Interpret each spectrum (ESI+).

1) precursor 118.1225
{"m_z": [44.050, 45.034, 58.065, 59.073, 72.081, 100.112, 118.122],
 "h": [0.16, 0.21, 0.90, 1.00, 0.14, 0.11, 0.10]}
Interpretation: The ion is C6H16NO+. Class: Organonitrogen compounds. RT 2322 s.
Fragment ions: 118.122 C6H16NO+ precursor | 100.112 C6H14N+ | 72.081 C4H10N+ | 58.065 C3H8N+ | 45.034 C2H5O+ | 44.050 C2H6N+

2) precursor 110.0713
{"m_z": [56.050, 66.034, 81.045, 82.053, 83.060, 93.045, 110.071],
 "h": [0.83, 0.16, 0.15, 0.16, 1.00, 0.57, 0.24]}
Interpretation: The ion is C5H8N3+. May be an in-source fragment. RT 2326 s.
Fragment ions: 110.071 C5H8N3+ precursor | 93.045 C5H5N2+ | 83.060 C4H7N2+ | 81.045 C4H5N2+ | 66.034 C4H4N+ | 56.050 C3H6N+

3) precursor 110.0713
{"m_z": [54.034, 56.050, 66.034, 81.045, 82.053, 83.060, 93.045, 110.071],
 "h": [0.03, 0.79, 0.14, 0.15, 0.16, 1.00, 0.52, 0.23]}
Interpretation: The ion is C5H8N3+. May be an in-source fragment. RT 2328 s.
Fragment ions: 110.071 C5H8N3+ precursor | 93.045 C5H5N2+ | 83.060 C4H7N2+ | 81.045 C4H5N2+ | 66.034 C4H4N+ | 56.050 C3H6N+

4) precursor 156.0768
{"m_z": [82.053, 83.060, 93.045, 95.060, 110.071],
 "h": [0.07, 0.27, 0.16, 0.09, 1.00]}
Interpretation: [M+H]+, C6H9N3O2, NC(Cc1c[nH]cn1)C(=O)O, histidine [level 2]. RT 2329 s.
Fragment ions: 110.071 C5H8N3+ histidine immonium | 95.060 C5H7N2+ | 93.045 C5H5N2+ | 83.060 C4H7N2+ (*Cc1c[nH]cn1)

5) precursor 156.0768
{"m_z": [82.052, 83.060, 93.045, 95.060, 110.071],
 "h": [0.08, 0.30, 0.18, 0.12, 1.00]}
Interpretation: [M+H]+, C6H9N3O2, NC(Cc1c[nH]cn1)C(=O)O, histidine [level 2]. RT 2330 s.
Fragment ions: 110.071 C5H8N3+ histidine immonium | 95.060 C5H7N2+ | 93.045 C5H5N2+ | 83.060 C4H7N2+ (*Cc1c[nH]cn1)

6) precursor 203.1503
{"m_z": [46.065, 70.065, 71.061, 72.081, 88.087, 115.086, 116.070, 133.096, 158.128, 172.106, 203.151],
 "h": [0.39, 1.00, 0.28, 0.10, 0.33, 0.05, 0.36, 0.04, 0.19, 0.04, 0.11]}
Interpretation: C8H19N4O2+; most likely C8H18N4O2 as [M+H]+. No structure assigned. RT 2332 s.
Fragment ions: 203.151 C8H19N4O2+ precursor | 158.128 C7H16N3O+ | 116.070 C5H10NO2+ | 115.086 C5H11N2O+ | 88.087 C3H10N3+ | 72.081 C4H10N+ | 71.061 C3H7N2+ | 70.065 C4H8N+ | 46.065 C2H8N+

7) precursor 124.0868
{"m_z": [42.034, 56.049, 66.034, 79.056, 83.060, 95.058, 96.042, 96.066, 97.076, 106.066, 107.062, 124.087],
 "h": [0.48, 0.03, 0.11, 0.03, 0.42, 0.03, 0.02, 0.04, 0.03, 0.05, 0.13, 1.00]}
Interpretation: The ion is C6H10N3+. RT 2339 s.
Fragment ions: 124.087 C6H10N3+ precursor | 97.076 C5H9N2+ | 83.060 C4H7N2+ | 66.034 C4H4N+ | 56.049 C3H6N+ | 42.034 C2H4N+

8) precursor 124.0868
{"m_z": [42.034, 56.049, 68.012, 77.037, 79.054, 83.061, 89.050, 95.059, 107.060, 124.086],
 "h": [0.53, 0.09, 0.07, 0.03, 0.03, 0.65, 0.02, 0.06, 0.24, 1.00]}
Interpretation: The ion is C6H10N3+. RT 2340 s.
Fragment ions: 124.086 C6H10N3+ precursor | 107.060 C6H7N2+ | 83.061 C4H7N2+ | 56.049 C3H6N+ | 42.034 C2H4N+

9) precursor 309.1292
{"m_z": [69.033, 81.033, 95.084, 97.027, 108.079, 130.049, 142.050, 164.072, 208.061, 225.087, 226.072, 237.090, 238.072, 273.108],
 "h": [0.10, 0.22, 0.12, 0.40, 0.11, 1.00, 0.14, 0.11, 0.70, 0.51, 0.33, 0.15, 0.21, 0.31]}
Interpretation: C11H21N2O8+; most likely C11H20N2O8 as [M+H]+. No structure assigned. Class: Carboxylic acids and derivatives. RT 2342 s.
Chance of each structure for C11H20N2O8 [M+H]+: NC(=O)CCC(NCC(=O)C(O)C(O)C(O)CO)C(=O)O (0.45) | NC(=O)CCC(NC(C=O)C(O)C(O)C(O)CO)C(=O)O (in silico) (0.03) | not listed (0.52)
Fragment ions: 273.108 C11H17N2O6+ | 225.087 C10H13N2O4+ | 208.061 C10H10NO4+ | 142.050 C6H8NO3+ | 130.049 C5H8NO3+ | 81.033 C5H5O+ | 69.033 C4H5O+

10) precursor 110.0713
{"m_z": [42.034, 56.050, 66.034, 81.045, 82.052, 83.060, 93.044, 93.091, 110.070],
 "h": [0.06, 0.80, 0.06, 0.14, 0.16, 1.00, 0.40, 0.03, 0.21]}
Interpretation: The ion is C5H8N3+. May be an in-source fragment. RT 2359 s.
Fragment ions: 110.070 C5H8N3+ precursor | 93.044 C5H5N2+ | 83.060 C4H7N2+ | 81.045 C4H5N2+ | 66.034 C4H4N+ | 56.050 C3H6N+ | 42.034 C2H4N+

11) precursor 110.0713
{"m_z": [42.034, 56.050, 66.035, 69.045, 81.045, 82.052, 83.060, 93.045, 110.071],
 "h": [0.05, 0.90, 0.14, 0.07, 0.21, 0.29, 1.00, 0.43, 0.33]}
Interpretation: The ion is C5H8N3+. RT 2361 s.
Fragment ions: 110.071 C5H8N3+ precursor | 93.045 C5H5N2+ | 83.060 C4H7N2+ | 81.045 C4H5N2+ | 69.045 C3H5N2+ | 66.035 C4H4N+ | 56.050 C3H6N+ | 42.034 C2H4N+

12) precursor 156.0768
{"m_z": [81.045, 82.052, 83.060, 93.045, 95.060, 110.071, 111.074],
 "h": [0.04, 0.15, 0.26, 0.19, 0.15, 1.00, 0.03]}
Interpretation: C6H9N3O2, seen as [M+H]+. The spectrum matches histidine, NC(Cc1c[nH]cn1)C(=O)O (MSI level 2). RT 2363 s.
Fragment ions: 110.071 C5H8N3+ histidine immonium | 95.060 C5H7N2+ | 93.045 C5H5N2+ | 83.060 C4H7N2+ (*Cc1c[nH]cn1) | 81.045 C4H5N2+ (*Cc1c[nH]cn1)

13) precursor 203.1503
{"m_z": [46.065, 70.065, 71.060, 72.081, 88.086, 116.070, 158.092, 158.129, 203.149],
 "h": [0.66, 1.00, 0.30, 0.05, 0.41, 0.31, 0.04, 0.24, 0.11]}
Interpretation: C8H19N4O2+; most likely C8H18N4O2 as [M+H]+. No structure assigned. RT 2365 s.
Fragment ions: 203.149 C8H19N4O2+ precursor | 158.129 C7H16N3O+ | 158.092 C6H12N3O2+ | 116.070 C5H10NO2+ | 88.086 C3H10N3+ | 72.081 C4H10N+ | 71.060 C3H7N2+ | 70.065 C4H8N+ | 46.065 C2H8N+

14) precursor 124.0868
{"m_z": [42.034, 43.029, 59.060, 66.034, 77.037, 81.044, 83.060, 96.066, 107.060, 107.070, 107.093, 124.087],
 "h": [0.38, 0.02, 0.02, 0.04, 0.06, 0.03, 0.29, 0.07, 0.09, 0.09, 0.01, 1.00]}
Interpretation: The ion is C6H10N3+. RT 2371 s.
Fragment ions: 124.087 C6H10N3+ precursor | 107.060 C6H7N2+ | 83.060 C4H7N2+ | 81.044 C4H5N2+ | 66.034 C4H4N+ | 59.060 C2H7N2+ | 42.034 C2H4N+

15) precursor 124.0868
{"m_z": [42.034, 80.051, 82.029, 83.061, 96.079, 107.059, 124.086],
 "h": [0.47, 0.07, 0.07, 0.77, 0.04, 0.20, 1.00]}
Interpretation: The ion is C6H10N3+. RT 2373 s.
Fragment ions: 124.086 C6H10N3+ precursor | 83.061 C4H7N2+ | 42.034 C2H4N+

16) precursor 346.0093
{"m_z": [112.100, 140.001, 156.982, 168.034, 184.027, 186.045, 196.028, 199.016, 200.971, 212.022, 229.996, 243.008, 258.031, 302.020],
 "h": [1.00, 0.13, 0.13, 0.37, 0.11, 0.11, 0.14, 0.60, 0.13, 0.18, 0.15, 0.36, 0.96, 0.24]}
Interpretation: No annotation. RT 2376 s.

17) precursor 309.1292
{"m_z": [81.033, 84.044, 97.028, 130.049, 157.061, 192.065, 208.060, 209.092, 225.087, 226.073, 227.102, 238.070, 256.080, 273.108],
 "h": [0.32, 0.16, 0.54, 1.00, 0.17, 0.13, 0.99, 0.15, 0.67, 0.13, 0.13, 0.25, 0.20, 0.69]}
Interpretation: C11H21N2O8+; most likely C11H20N2O8 as [M+H]+. No structure assigned. RT 2377 s.
Chance of each structure for C11H20N2O8 [M+H]+: NC(=O)CCC(NCC(=O)C(O)C(O)C(O)CO)C(=O)O (0.45) | NC(=O)CCC(NC(C=O)C(O)C(O)C(O)CO)C(=O)O (in silico) (0.03) | not listed (0.52)
Fragment ions: 273.108 C11H17N2O6+ | 256.080 C11H14NO6+ | 238.070 C11H12NO5+ | 227.102 C10H15N2O4+ | 225.087 C10H13N2O4+ | 209.092 C10H13N2O3+ | 208.060 C10H10NO4+ | 192.065 C10H10NO3+ | 157.061 C6H9N2O3+ | 130.049 C5H8NO3+ | 97.028 C5H5O2+ | 84.044 C4H6NO+ | 81.033 C5H5O+

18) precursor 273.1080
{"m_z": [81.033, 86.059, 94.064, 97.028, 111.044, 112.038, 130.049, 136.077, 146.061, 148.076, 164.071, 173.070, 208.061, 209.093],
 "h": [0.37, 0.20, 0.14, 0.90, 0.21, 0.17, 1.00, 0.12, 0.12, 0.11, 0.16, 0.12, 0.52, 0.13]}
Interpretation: The ion is C11H17N2O6+. RT 2384 s.
Fragment ions: 209.093 C10H13N2O3+ | 208.061 C10H10NO4+ | 173.070 C10H9N2O+ | 164.071 C9H10NO2+ | 148.076 C9H10NO+ | 146.061 C9H8NO+ | 130.049 C5H8NO3+ | 112.038 C5H6NO2+ | 111.044 C6H7O2+ | 97.028 C5H5O2+ | 94.064 C6H8N+ | 86.059 C4H8NO+ | 81.033 C5H5O+

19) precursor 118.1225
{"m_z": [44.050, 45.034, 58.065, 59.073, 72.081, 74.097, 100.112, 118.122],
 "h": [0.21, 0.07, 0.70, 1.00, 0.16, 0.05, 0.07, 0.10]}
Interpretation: The ion is C6H16NO+. Class: Organonitrogen compounds. RT 2387 s.
Fragment ions: 118.122 C6H16NO+ precursor | 100.112 C6H14N+ | 74.097 C4H12N+ | 72.081 C4H10N+ | 58.065 C3H8N+ | 45.034 C2H5O+ | 44.050 C2H6N+

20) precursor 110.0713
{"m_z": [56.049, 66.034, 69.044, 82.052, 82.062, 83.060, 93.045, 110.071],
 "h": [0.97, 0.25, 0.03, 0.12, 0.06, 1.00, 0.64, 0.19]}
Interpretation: The ion is C5H8N3+. May be an in-source fragment. RT 2393 s.
Fragment ions: 110.071 C5H8N3+ precursor | 93.045 C5H5N2+ | 83.060 C4H7N2+ | 66.034 C4H4N+ | 56.049 C3H6N+

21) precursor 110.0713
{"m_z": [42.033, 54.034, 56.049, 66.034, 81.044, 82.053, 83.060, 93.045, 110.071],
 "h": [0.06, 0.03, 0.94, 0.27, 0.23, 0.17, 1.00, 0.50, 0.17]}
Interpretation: The ion is C5H8N3+. May be an in-source fragment. RT 2394 s.
Fragment ions: 110.071 C5H8N3+ precursor | 93.045 C5H5N2+ | 83.060 C4H7N2+ | 81.044 C4H5N2+ | 66.034 C4H4N+ | 56.049 C3H6N+ | 42.033 C2H4N+

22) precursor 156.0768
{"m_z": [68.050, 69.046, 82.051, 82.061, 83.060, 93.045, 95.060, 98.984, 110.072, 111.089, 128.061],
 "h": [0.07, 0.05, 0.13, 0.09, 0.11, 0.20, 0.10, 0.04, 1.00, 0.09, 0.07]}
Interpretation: Level 2: histidine | C6H9N3O2 | [M+H]+ | NC(Cc1c[nH]cn1)C(=O)O. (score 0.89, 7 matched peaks). RT 2397 s.
Fragment ions: 110.072 C5H8N3+ histidine immonium | 95.060 C5H7N2+ | 93.045 C5H5N2+ | 83.060 C4H7N2+ (*Cc1c[nH]cn1) | 68.050 C4H6N+

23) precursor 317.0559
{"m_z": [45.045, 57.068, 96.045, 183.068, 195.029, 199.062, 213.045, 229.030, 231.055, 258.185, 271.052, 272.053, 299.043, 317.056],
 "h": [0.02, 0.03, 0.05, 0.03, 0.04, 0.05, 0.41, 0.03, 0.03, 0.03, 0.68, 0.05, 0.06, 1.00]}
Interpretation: No annotation. RT 2400 s.

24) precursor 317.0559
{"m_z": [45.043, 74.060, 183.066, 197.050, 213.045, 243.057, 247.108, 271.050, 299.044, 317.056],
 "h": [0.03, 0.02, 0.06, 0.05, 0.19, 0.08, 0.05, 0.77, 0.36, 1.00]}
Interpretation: Unknown. RT 2401 s.

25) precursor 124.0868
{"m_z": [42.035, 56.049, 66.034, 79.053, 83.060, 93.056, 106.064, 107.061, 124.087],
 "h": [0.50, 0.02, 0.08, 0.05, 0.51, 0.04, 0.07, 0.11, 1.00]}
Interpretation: The ion is C6H10N3+. RT 2407 s.
Fragment ions: 124.087 C6H10N3+ precursor | 83.060 C4H7N2+ | 66.034 C4H4N+ | 42.035 C2H4N+

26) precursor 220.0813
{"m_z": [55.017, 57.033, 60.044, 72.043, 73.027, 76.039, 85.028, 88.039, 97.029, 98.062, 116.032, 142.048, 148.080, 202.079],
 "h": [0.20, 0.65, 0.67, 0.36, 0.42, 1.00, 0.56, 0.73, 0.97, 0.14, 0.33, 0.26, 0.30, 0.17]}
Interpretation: The ion is C8H14NO6+. RT 2407 s.
Chance of each structure: CC1=NC2C(O)OC(CO)C(O)C2OO1 as [M+H]+ (0.13) | NC(=O)C1OCOC2C(CO)OCOC12 as [M+H]+ (0.04) | O=C(CO)NC1OC(CO)C(O)C(O)C1O as [M+H-H2O]+ (0.04) | CC(=O)NC12OC1OC(CO)C(O)C2O as [M+H]+ (0.04) | not listed (0.75)
Fragment ions: 97.029 C5H5O2+ | 88.039 C3H6NO2+ | 85.028 C4H5O2+ | 76.039 C2H6NO2+ | 72.043 C3H6NO+ | 60.044 C2H6NO+ | 57.033 C3H5O+ | 55.017 C3H3O+

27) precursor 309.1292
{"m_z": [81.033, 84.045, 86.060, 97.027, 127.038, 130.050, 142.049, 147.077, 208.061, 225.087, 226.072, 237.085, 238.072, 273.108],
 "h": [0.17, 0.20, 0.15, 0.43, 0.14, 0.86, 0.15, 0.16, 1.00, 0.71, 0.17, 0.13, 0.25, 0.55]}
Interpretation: C11H21N2O8+; most likely C11H20N2O8 as [M+H]+. No structure assigned. RT 2408 s.
Chance of each structure for C11H20N2O8 [M+H]+: NC(=O)CCC(NCC(=O)C(O)C(O)C(O)CO)C(=O)O (0.45) | NC(=O)CCC(NC(C=O)C(O)C(O)C(O)CO)C(=O)O (in silico) (0.03) | not listed (0.52)
Fragment ions: 273.108 C11H17N2O6+ | 225.087 C10H13N2O4+ | 208.061 C10H10NO4+ | 147.077 C5H11N2O3+ | 142.049 C6H8NO3+ | 130.050 C5H8NO3+ | 127.038 C6H7O3+ | 86.060 C4H8NO+ | 84.045 C4H6NO+ | 81.033 C5H5O+

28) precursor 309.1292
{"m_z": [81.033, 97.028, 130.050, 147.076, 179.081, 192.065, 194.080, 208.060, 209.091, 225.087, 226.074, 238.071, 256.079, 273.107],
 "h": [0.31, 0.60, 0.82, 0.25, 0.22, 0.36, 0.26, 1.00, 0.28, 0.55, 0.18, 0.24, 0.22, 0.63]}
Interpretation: C11H21N2O8+; most likely C11H20N2O8 as [M+H]+. No structure assigned. Class: Carboxylic acids and derivatives. RT 2410 s.
Chance of each structure for C11H20N2O8 [M+H]+: NC(=O)CCC(NCC(=O)C(O)C(O)C(O)CO)C(=O)O (0.45) | NC(=O)CCC(NC(C=O)C(O)C(O)C(O)CO)C(=O)O (in silico) (0.03) | not listed (0.52)
Fragment ions: 273.107 C11H17N2O6+ | 238.071 C11H12NO5+ | 225.087 C10H13N2O4+ | 209.091 C10H13N2O3+ | 208.060 C10H10NO4+ | 192.065 C10H10NO3+ | 179.081 C9H11N2O2+ | 147.076 C5H11N2O3+ | 130.050 C5H8NO3+ | 97.028 C5H5O2+ | 81.033 C5H5O+

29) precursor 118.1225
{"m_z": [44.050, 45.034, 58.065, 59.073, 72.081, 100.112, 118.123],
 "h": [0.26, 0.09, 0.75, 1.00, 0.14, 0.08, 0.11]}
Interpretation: The ion is C6H16NO+. RT 2424 s.
Fragment ions: 118.123 C6H16NO+ precursor | 100.112 C6H14N+ | 72.081 C4H10N+ | 58.065 C3H8N+ | 44.050 C2H6N+

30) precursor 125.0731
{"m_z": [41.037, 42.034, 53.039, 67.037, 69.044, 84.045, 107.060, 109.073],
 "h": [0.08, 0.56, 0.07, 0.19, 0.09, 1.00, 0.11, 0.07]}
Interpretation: The ion is C6H9N2O+. RT 2426 s.
Fragment ions: 107.060 C6H7N2+ | 84.045 C4H6NO+ | 53.039 C4H5+ | 42.034 C2H4N+

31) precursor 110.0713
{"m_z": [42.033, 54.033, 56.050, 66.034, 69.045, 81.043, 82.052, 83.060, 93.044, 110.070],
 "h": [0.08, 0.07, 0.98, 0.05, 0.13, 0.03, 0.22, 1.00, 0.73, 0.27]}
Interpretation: C5H8N3+; most likely C5H7N3 as [M+H]+. No structure assigned. RT 2426 s.
Chance of each structure for C5H7N3 [M+H]+: 2-(1H-imidazol-5-yl)ethenamine, NC=Cc1cnc[nH]1 (0.07) | 3,4-diaminopyridine, N=c1cc[nH]cc1N (0.04) | not listed (0.89)
Fragment ions: 110.070 C5H8N3+ precursor | 93.044 C5H5N2+ | 83.060 C4H7N2+ | 69.045 C3H5N2+ | 66.034 C4H4N+ | 56.050 C3H6N+ | 54.033 C3H4N+ | 42.033 C2H4N+

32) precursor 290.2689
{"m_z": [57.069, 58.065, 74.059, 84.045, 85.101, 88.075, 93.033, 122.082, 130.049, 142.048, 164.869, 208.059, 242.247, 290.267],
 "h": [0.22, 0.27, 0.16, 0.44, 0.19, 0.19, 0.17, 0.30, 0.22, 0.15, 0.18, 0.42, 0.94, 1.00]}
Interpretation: The ion is C16H36NO3+. RT 2427 s.
Chance of each structure for C16H32O3 [M+NH4]+: 16-hydroxypalmitic acid, O=C(O)CCCCCCCCCCCCCCCO (0.26) | hydroxyhexadecanoate, CCCCCCCCCCCCCCC(O)C(=O)O (0.08) | not listed (0.66)
Fragment ions: 290.267 C16H36NO3+ precursor | 242.247 C15H32NO+ | 122.082 C4H12NO3+ | 88.075 C4H10NO+ | 85.101 C6H13+ | 84.045 C4H6NO+ | 74.059 C3H8NO+ | 58.065 C3H8N+ | 57.069 C4H9+

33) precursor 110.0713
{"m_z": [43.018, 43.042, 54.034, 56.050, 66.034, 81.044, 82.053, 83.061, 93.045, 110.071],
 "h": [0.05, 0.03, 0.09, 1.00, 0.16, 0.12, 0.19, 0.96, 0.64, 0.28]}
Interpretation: The ion is C5H8N3+. RT 2429 s.
Fragment ions: 110.071 C5H8N3+ precursor | 93.045 C5H5N2+ | 83.061 C4H7N2+ | 81.044 C4H5N2+ | 66.034 C4H4N+ | 56.050 C3H6N+ | 54.034 C3H4N+

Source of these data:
Species: Homo sapiens
Mass spectrometer: 6545 Q-TOF LC/MS
Dose: 10 uL injection
Project: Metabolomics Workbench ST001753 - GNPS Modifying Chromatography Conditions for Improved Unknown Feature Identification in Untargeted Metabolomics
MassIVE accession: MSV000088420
